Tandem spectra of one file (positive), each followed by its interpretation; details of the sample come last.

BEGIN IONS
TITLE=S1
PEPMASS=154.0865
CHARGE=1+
136.0756 100 C8H10NO+ loss of H2O
87.0445 43 C4H7O2+ loss of C4H5N
68.0501 24 C4H6N+ loss of C4H6O2
154.0855 15 C8H12NO2+ precursor
131.9740 8
69.0342 8 C4H5O+ loss of C4H7NO
72.9379 7
118.0657 6 C8H8N+ loss of 2 H2O
113.9641 5
70.0659 5 C4H8N+ loss of C4H4O2
98.0966 4 C6H12N+ loss of C2O2
END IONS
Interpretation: C8H12NO2+; most likely C8H11NO2 as [M+H]+. No structure assigned. tR 2.7 min.
Ranked candidates for C8H11NO2 [M+H]+: 4-pyrrol-1-ylbutanoic acid, O=C(O)CCCn1cccc1 (in silico) (16%); something else (84%)

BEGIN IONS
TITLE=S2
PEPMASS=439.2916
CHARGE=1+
70.0657 100 C4H8N+
183.1490 66 C10H19N2O+
211.1438 62 C11H19N2O2+
86.0969 60 C5H12N+
116.0707 27 C5H10NO2+
221.1356 21
221.1622 11
229.1542 10 C11H21N2O3+
324.2292 9 C17H30N3O3+
326.2070 7 C16H28N3O4+
368.3172 6
END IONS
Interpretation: C22H39N4O5+; most likely C22H38N4O5 as [M+H]+. No structure assigned. Likely class: Polypeptides. tR 2.8 min.
Ranked candidates for C22H38N4O5 [M+H]+: CC(C)CC(N)C(=O)N1CCCC1C(=O)N1CCCC1C(=O)NC(CC(C)C)C(=O)O (4%); CCC(C)C(NC(=O)C1CCCN1C(=O)C1CCCN1C(=O)C(N)CC(C)C)C(=O)O (in silico) (4%); CCC(C)C(N)C(=O)N1CCCC1C(=O)N1CCCC1C(=O)NC(C(=O)O)C(C)CC (in silico) (3%); CCC(C)C(N)C(=O)N1CCCC1C(=O)N1CCCC1C(=O)NC(CC(C)C)C(=O)O (in silico) (3%); something else (86%)

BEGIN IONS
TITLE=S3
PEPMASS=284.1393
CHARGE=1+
130.0652 100 C9H8N+ indolylmethyl (quinolinium)
221.7601 11
170.0600 11 C11H8NO+
284.1398 8 C16H18N3O2+ precursor
132.0808 5 C9H10N+ from *Cc1c[nH]c2ccccc12
70.0659 4 C4H8N+ pyrrolinium (proline/pyrrolidine immonium)
END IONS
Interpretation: C16H17N3O2, seen as [M+H]+. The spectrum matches cyclo(L-Trp-L-Pro), N12CCCC1C(=O)NC(Cc1c[nH]c3ccccc13)C2=O (MSI level 2). (Organic acids and derivatives / Carboxylic acids and derivatives). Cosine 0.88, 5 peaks. tR 2.9 min.

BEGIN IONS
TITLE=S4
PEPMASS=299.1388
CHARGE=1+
267.1125 100 C16H15N2O2+ loss of CH4O
223.0859 26 C14H11N2O+ loss of C3H8O2
249.1007 10
224.8107 10
211.0857 9
283.0309 5
213.0655 5 C12H9N2O2+ loss of C5H10O
185.0712 5 C11H9N2O+
224.7895 4
120.8544 4
END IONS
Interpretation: C17H19N2O3+; most likely C17H18N2O3 as [M+H]+. No structure assigned. Likely class: Harmala alkaloids. tR 2.9 min.

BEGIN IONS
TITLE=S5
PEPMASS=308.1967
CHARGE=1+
308.1967 100 C16H26N3O3+ precursor
126.1278 53 C8H16N+
86.0969 35 C5H12N+
70.0656 18 C4H8N+
84.0812 16 C5H10N+
124.1119 11 C8H14N+
197.1275 10
303.3304 8
72.0814 7 C4H10N+
211.1441 6 C11H19N2O2+ loss of C5H7NO
180.0395 6 C7H6N3O3+
127.1304 4
83.0494 4 C5H7O+
262.0807 4
181.0430 3
262.1542 3
END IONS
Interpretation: C16H26N3O3+; most likely C16H25N3O3 as [M+H]+. No structure assigned. tR 3.2 min.
Ranked candidates for C16H25N3O3 [M+H]+: CC(C)C1C(=O)N2CCCC2C(=O)N2CCCC2C(=O)N1C (in silico) (13%); something else (87%)

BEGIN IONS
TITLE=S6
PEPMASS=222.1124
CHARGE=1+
204.1018 100 C12H14NO2+ loss of H2O
220.2237 21
176.1076 10 C11H14NO+ loss of CH2O2
204.1220 7
222.1130 6 C12H16NO3+ precursor
91.0577 6
98.0600 5 C5H8NO+
END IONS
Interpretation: C12H16NO3+; most likely C12H15NO3 as [M+H]+. No structure assigned. tR 3.4 min.

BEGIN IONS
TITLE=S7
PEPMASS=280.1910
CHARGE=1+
280.1901 100 C16H26NO3+ precursor
262.1799 92 C16H24NO2+ loss of H2O
152.0705 70 C8H10NO2+
168.1019 36 C9H14NO2+
95.0860 26 C7H11+
126.0917 21 C7H12NO+
109.0652 17 C7H9O+
84.0811 16 C5H10N+
233.1534 16 C15H21O2+ loss of CH5NO
155.1067 14 C9H15O2+
96.0811 10 C6H10N+
237.1856 8 C15H25O2+ loss of HNCO
235.1694 7 C15H23O2+ loss of CH3NO
209.1163 6
163.1225 6
263.1634 6
81.0702 5 C6H9+
237.1463 5
139.1066 4
125.0963 4 C8H13O+
END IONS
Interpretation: Ion formula C16H26NO3+; adduct and structure open. tR 3.6 min.

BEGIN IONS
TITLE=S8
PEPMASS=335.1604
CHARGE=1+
120.0809 100 C8H10N+
166.0862 25 C9H12NO2+
72.0813 17 C4H10N+
142.0860 15 C7H12NO2+
224.7871 10
216.1516 6
98.0202 5
329.0504 4
105.1167 4
END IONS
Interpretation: C17H23N2O5+; most likely C17H22N2O5 as [M+H]+. No structure assigned. Likely class: Carboxylic acids and derivatives. tR 3.6 min.
Ranked candidates for C17H22N2O5 [M+H]+: CC(=O)C(=O)NC(C(=O)NC(Cc1ccccc1)C(=O)O)C(C)C (in silico) (20%); something else (80%)

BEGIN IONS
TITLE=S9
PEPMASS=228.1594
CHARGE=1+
228.1585 100 C12H22NO3+ precursor
210.1489 72 C12H20NO2+ loss of H2O
168.1382 27 C10H18NO+ loss of C2H4O2
224.7941 24
57.0706 14 C4H9+
109.1013 13 C8H13+
116.1075 12 C6H14NO+
186.1488 12 C10H20NO2+ loss of C2H2O
175.0863 11
86.0971 10 C5H12N+
81.0702 9 C6H9+
83.9319 9
126.0006 9
89.9127 8
133.1008 8 C10H13+ loss of C2H9NO3
END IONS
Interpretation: Ion formula C12H22NO3+; adduct and structure open. tR 3.7 min.

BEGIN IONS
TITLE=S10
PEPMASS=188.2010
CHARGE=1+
76.0763 100 C3H10NO+
58.0658 86 C3H8N+
71.0861 49 C5H11+
57.0706 42 C4H9+
188.2009 26 C11H26NO+ precursor
167.0553 26
149.0445 5
END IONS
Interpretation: C11H26NO+; most likely C11H25NO as [M+H]+. No structure assigned. tR 3.8 min.
Ranked candidates for C11H25NO [M+H]+: CCCCC(CC)COCCCN (26%); 3-(octan-3-ylamino)propan-1-ol, CCCCCC(CC)NCCCO (12%); CCCCCC(CC)NCC(C)O (in silico) (9%); something else (53%)

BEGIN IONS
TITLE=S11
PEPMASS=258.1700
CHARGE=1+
106.0501 100 C3H8NO3+
60.0450 45 C2H6NO+
107.0856 17 C8H11+
135.1168 17 C10H15+
88.0398 16 C3H6NO2+
93.0700 16 C7H9+
67.0548 14 C5H7+
69.0704 7 C5H9+
233.7740 6
228.7794 5
END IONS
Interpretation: Ion formula C13H24NO4+; adduct and structure open. tR 4.0 min.

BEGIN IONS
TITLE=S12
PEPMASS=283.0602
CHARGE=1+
283.0597 100 C16H11O5+ precursor
197.0594 97 C13H9O2+ loss of C3H2O3
169.0648 70 C12H9O+
255.0652 37 C15H11O4+ loss of CO
240.0417 26 C14H8O4+•
253.0493 19 C15H9O4+ loss of CH2O
227.0696 17 C14H11O3+ loss of C2O2
268.9786 16
177.0185 15 C9H5O4+
225.0537 14
224.7853 10
141.0697 9
89.0602 6
258.9704 5
END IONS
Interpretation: Ion formula C16H11O5+; adduct and structure open. tR 4.2 min.

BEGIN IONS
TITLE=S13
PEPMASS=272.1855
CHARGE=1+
120.0657 100 C4H10NO3+
74.0606 60 C3H8NO+
102.0554 52 C4H8NO2+
56.0502 23 C3H6N+
93.0703 12 C7H9+
67.0549 11 C5H7+
135.1168 10 C10H15+
69.0706 8 C5H9+
107.0857 7
224.7935 7
97.0651 5
79.0547 4 C6H7+
83.0864 4 C6H11+
END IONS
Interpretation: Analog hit: Thr-C11:0 | CCCCCCCCCCC(=O)NC(C(=O)O)C(C)O | [M+H]+ | delta -16.0313 | -CH4. That gives C14H25NO4 ([M+H]+). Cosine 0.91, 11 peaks. tR 4.2 min.

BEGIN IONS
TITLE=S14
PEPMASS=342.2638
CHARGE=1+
120.0657 100 C4H10NO3+
74.0606 52 C3H8NO+
102.0553 40 C4H8NO2+
56.0502 19 C3H6N+
224.7850 7
224.8067 7
69.0704 5 C5H9+
95.0860 5 C7H11+
55.0549 4 C4H7+
83.0859 4 C6H11+
END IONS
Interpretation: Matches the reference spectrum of FA 15:1 amide of threonine: C19H35NO4, ion [M+H]+. The chain is known only by its carbons and double bonds. Compound class: N-acyl amide. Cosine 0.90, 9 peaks. tR 4.7 min.

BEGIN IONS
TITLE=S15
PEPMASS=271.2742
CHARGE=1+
86.0605 100 C4H8NO+
271.2751 41 C16H35N2O+ precursor
254.2476 18 C16H32NO+ loss of NH3
224.8032 13
52.9048 6
224.7828 6
74.9727 5
END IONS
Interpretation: Ion formula C16H35N2O+; adduct and structure open. tR 4.8 min.

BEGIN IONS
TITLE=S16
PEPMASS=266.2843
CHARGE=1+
266.2839 100 C18H36N+ precursor
95.0859 12 C7H11+
67.0548 6 C5H7+
81.0703 4 C6H9+
109.1016 4 C8H13+
69.0702 4 C5H9+
57.0705 4 C4H9+
83.0857 4 C6H11+
97.1021 3 C7H13+
END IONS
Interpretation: Ion formula C18H36N+; adduct and structure open. tR 5.4 min.

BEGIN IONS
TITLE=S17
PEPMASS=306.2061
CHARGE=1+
120.0809 100 C8H10N+
166.0862 41 C9H12NO2+
217.8313 26
57.0706 9 C4H9+
71.0861 8 C5H11+
217.8053 4
END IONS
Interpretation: C18H28NO3+; most likely C18H27NO3 as [M+H]+. No structure assigned. Likely class: Carboxylic acids and derivatives. tR 5.4 min.
Ranked candidates for C18H27NO3 [M+H]+: Phe-C9:0, CCCCCCCCC(=O)NC(Cc1ccccc1)C(=O)O (29%); something else (71%)

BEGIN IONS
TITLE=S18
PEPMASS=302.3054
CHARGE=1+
302.3050 100 C18H40NO2+ precursor
88.0763 41
106.0501 29
106.0866 22
57.0705 22 C4H9+
60.0452 17
71.0861 15 C5H11+
70.0656 11
241.2152 10
284.2930 9
224.8235 8
240.2693 6 C16H34N+ loss of C2H6O2
102.0917 5
88.0396 5
85.1016 5 C6H13+
59.0386 4
185.0927 4
227.0585 4
192.9102 4
256.9648 3
END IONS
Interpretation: Ion formula C18H40NO2+; adduct and structure open. Likely class: Fatty Acyls. tR 5.4 min.

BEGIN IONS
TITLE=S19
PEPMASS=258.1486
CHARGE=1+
258.1486 100 C16H20NO2+ precursor
212.1432 96 C15H18N+ loss of CH2O2
156.0808 69 C11H10N+
144.0807 43 C10H10N+
143.0730 27 C10H9N+•
69.0703 17 C5H9+
170.0965 17 C12H12N+ loss of C4H8O2
57.0704 14 C4H9+
58.0656 11 C3H8N+
76.0759 11 C3H10NO+
202.0850 8
71.0859 7 C5H11+
85.1018 5 C6H13+
184.0747 5
62.0605 5 C2H8NO+
240.2700 5
END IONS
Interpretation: C16H20NO2+; most likely C16H19NO2 as [M+H]+. No structure assigned. Likely class: Carboxylic acids and derivatives. tR 5.5 min.
Ranked candidates for C16H19NO2 [M+H]+: 4-methyl-2-(naphthalen-2-ylamino)pentanoic acid, CC(C)CC(Nc1ccc2ccccc2c1)C(=O)O (15%); something else (85%)

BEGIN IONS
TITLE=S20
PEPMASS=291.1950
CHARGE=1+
249.1849 100 C16H25O2+ loss of C2H2O
291.1944 25 C18H27O3+ precursor
89.0598 18
57.0706 13 C4H9+
71.0862 13 C5H11+
224.8238 11
233.1525 8
85.1014 7 C6H13+
121.0282 6 C7H5O2+
55.9418 4
END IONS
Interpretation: Ion formula C18H27O3+; adduct and structure open. tR 5.6 min.

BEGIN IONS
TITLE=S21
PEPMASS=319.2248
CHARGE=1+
319.2236 100 C18H32NaO3+ precursor
89.0599 24
224.8211 14
71.0862 13 C5H11+
57.0706 9 C4H9+
316.7154 8
END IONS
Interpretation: Ion formula C18H32NaO3+; adduct and structure open. Another ion of the same compound would help confirm this. tR 5.6 min.

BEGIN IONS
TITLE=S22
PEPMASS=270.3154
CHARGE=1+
270.3155 100 C18H40N+ precursor
57.0706 23 C4H9+
71.0861 17 C5H11+
85.1017 9 C6H13+
74.0971 7 C4H12N+
92.9688 1
187.0004 1
END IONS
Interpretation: Ion formula C18H40N+; adduct and structure open. Likely class: Organonitrogen compounds. tR 5.7 min.

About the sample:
Organism or sample type: Bacillus subtilis
Acquired on: Q Exactive HF
Study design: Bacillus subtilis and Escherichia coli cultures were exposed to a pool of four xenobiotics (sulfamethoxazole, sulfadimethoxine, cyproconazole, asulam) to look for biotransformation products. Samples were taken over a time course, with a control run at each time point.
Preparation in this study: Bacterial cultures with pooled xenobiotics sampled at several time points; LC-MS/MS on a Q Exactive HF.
This injection: treatment: control (no xenobiotics); method: Q Exactive HF; time: time point 6
Study: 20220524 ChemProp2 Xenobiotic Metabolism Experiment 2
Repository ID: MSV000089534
